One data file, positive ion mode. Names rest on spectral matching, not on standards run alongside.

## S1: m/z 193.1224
[67.0544,829] (C5H7+ loss of C7H10O2)
[79.0543,593] (C6H7+ loss of C6H10O2)
[81.0336,505] (C5H5O+ loss of C7H12O)
[81.0699,1000] (C6H9+ loss of C6H8O2)
[91.0542,797] (C7H7+ loss of C5H10O2)
[93.0699,526] (C7H9+ loss of C5H8O2)
[95.0855,841] (C7H11+ loss of C5H6O2)
[105.0699,697] (C8H9+ loss of C4H8O2)
[119.0857,588] (C9H11+ loss of C3H6O2)
[133.1013,879] (C10H13+ loss of C2H4O2)
Assignment: Precursor ion composition C12H17O2+; no structure assigned. RT = 0.1 min

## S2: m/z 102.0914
[56.0498,16] (C3H6N+ loss of C2H6O)
[58.0654,343] (C3H8N+ loss of C2H4O)
[59.0732,367]
[72.0444,19] (C3H6NO+ loss of C2H6)
[87.0678,222]
[102.0913,1000] (C5H12NO+ precursor)
Assignment: The ion is C5H12NO+. RT = 0.3 min

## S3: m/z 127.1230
[58.0654,118] (C3H8N+ loss of C4H7N)
[84.0808,1000] (C5H10N+ loss of C2H5N)
[110.0237,64]
[127.1229,40] (C7H15N2+ precursor)
Assignment: The ion is C7H15N2+. RT = 0.3 min

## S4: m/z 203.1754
[60.0810,828] (C3H10N+ loss of C7H13NO2)
[70.0652,947] (C4H8N+ loss of C6H15NO2)
[71.0604,192] (C3H7N2+ loss of C7H16O2)
[88.0869,369]
[98.0600,881] (C5H8NO+ loss of C5H15NO)
[100.0393,128] (C4H6NO2+ loss of C6H17N)
[102.0913,1000] (C5H12NO+ loss of C5H11NO)
[116.0706,499] (C5H10NO2+ loss of C5H13N)
[144.0655,282]
[158.1287,241]
Assignment: The ion is C10H23N2O2+. RT = 0.3 min

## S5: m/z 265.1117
[70.0652,213] (C4H8N+ loss of C8H9N3OS)
[81.0447,115] (C4H5N2+ loss of C8H12N2OS)
[104.1070,62]
[114.0550,45]
[116.0706,115]
[122.0712,1000] (C6H8N3+ loss of C6H9NOS)
[144.0477,256] (C6H10NOS+ loss of C6H7N3)
[229.1180,52]
Assignment: The ion is C12H17N4OS+. Likely class: Diazines. RT = 0.4 min

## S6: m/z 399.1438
[56.0498,167] (C3H6N+)
[74.0600,67] (C3H8NO+)
[97.0285,799] (C5H5O2+)
[102.0550,335] (C4H8NO2+ from *CCC(N)C(=O)O)
[136.0619,968] (C5H6N5+ protonated adenine)
[180.9043,158]
[212.8520,101]
[250.0936,1000] (C10H12N5O3+ from *CC1OC(n2cnc3c(N)ncnc32)C(O)C1O)
[262.9484,194]
[298.0967,206] (C11H16N5O3S+ loss of C4H7NO2)
Assignment: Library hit: S-adenosyl-L-methionine; C15H23N6O5S; [M]+; n1cnc2c(ncn2C2OC(C[S+](C)CCC(N)C(=O)O)C(O)C2O)c1N. Isomers are not excluded. RT = 0.4 min

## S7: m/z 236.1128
[86.0600,221] (C4H8NO+ loss of C5H10O5)
[87.0440,353] (C4H7O2+ loss of C5H11NO4)
[97.0284,231] (C5H5O2+ loss of C4H13NO4)
[98.0601,191] (C5H8NO+ loss of C4H10O5)
[114.0550,73] (C5H8NO2+ loss of C4H10O4)
[164.0706,92] (C9H10NO2+ loss of H8O4)
[182.0812,245] (C9H12NO3+ loss of 3 H2O)
[200.0918,270] (C9H14NO4+ loss of 2 H2O)
[218.1023,1000] (C9H16NO5+ loss of H2O)
[236.1125,297] (C9H18NO6+ precursor)
Assignment: Ion C9H18NO6+, likely [M+H]+ of C9H17NO6; structure open. RT = 0.4 min

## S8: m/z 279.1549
[81.0335,278] (C5H5O+ loss of C6H18N2O5)
[82.0651,96] (C5H8N+ loss of C6H15NO6)
[84.0807,1000] (C5H10N+ loss of C6H13NO6)
[102.0913,103] (C5H12NO+ loss of C6H11NO5)
[128.0705,448] (C6H10NO2+ loss of C5H13NO4)
[130.0862,215] (C6H12NO2+ loss of C5H11NO4)
[180.9039,315]
[225.1231,279] (C11H17N2O3+ loss of 3 H2O)
[243.1338,115] (C11H19N2O4+ loss of 2 H2O)
[279.1548,351] (C11H23N2O6+ precursor)
Assignment: Ion C11H23N2O6+, likely [M+H]+ of C11H22N2O6; structure open. RT = 0.4 min.
Structure candidates for C11H22N2O6 [M+H]+, most likely first: NC(CCCCNCC(=O)C(O)C(O)CO)C(=O)O: 0.40; NC(CCCCNCC1(O)OCC(O)C1O)C(=O)O: 0.23; not listed: 0.37

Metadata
Sample origin: Mus musculus
Acquired on: Q Exactive
Preparation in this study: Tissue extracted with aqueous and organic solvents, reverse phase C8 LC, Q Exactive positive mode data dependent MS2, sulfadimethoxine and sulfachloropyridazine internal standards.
Material: small intestine tissue
Setting: jejunum
Treatment: uninfected control
Time: 89 days post infection
Distance from anus: 35 cm
Method: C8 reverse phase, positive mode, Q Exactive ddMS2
Health: healthy
Study: Mice GIMap Small-Intestine Positive
